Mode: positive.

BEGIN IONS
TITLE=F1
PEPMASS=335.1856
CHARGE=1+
229.1435 100 C12H21O4+
335.1848 19 C19H27O5+ precursor
317.1745 16 C19H25O4+ (H2O lost)
125.0962 14 C8H13O+
97.1013 11 C7H13+
271.1691 10 C18H23O2+ (CH2O2 + H2O lost)
107.0856 9 C8H11+
215.1277 9 C11H19O4+
289.1797 7 C18H25O3+ (CH2O2 lost)
135.0804 7 C9H11O+
END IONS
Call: The ion is C19H27O5+. Retention time: 7.6 min.

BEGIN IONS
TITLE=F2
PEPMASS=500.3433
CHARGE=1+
125.0962 100 C8H13O+
169.1224 89 C10H17O2+
89.0598 87 C4H9O2+
97.1013 60 C7H13+
133.0860 57 C6H13O3+
157.1225 33 C9H17O2+
177.1122 17 C8H17O4+
451.2904 13 C22H43O9+ (CH7NO lost)
83.0857 13 C6H11+
187.1329 12 C10H19O3+
END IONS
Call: C23H50NO10+; most likely C23H46O10 as [M+NH4]+. No structure assigned. Likely class: Fatty Acyls. Retention time: 7.6 min.
Chance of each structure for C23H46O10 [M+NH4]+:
COC(=O)CCCCCCCOCCOCCOCCOCCOCCOCCOCCO (in silico), p=0.15
not listed, p=0.85

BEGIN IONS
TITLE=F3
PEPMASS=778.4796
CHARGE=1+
215.1281 100 C11H19O4+
89.0598 21 C4H9O2+
133.0860 14 C6H13O3+
83.0857 6 C6H11+
183.1019 5 C10H15O3+
111.0806 5 C7H11O+
201.1123 4
177.1124 3
87.0442 3
157.0861 3
END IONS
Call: C35H72NO17+; most likely C35H68O17 as [M+NH4]+. No structure assigned. Retention time: 7.6 min.
Chance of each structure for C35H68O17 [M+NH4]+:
O=C(O)CCCCCCCC(=O)OCCOCCOCCOCCOCCOCCOCCOCCOCCOCCOCCOCCOCCO (in silico), p=0.22
not listed, p=0.78

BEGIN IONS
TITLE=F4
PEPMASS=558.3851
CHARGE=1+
197.1538 100 C12H21O2+
89.0598 51 C4H9O2+
133.0860 32 C6H13O3+
135.1169 29 C10H15+
153.1276 28 C10H17O+
215.1644 19 C12H23O3+
558.3787 13 C26H56NO11+ precursor
259.1906 12 C14H27O4+
523.3480 10 C26H51O10+ (H2O + NH3 lost)
107.0856 9 C8H11+
END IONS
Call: C26H56NO11+; most likely C26H52O11 as [M+NH4]+. No structure assigned. Retention time: 7.6 min.
Chance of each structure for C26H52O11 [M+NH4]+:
O=C(CCCCCCCCCO)OCCOCCOCCOCCOCCOCCOCCOCCO (in silico), p=0.14
not listed, p=0.86

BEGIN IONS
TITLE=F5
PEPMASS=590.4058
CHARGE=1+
572.3953 100 C34H54NO6+ (H2O lost)
590.4074 53 C34H56NO7+ precursor
114.0552 31 C5H8NO2+
119.0858 8 C9H11+
93.0699 7 C7H9+
95.0856 7 C7H11+
554.3848 7 C34H52NO5+ (2 H2O lost)
132.0656 6 C5H10NO3+
105.0701 6 C8H9+
121.1010 6 C9H13+
END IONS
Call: The ion is C34H56NO7+. Retention time: 7.6 min.

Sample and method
Source given for the study: environmental samples
MS platform: Q Exactive
This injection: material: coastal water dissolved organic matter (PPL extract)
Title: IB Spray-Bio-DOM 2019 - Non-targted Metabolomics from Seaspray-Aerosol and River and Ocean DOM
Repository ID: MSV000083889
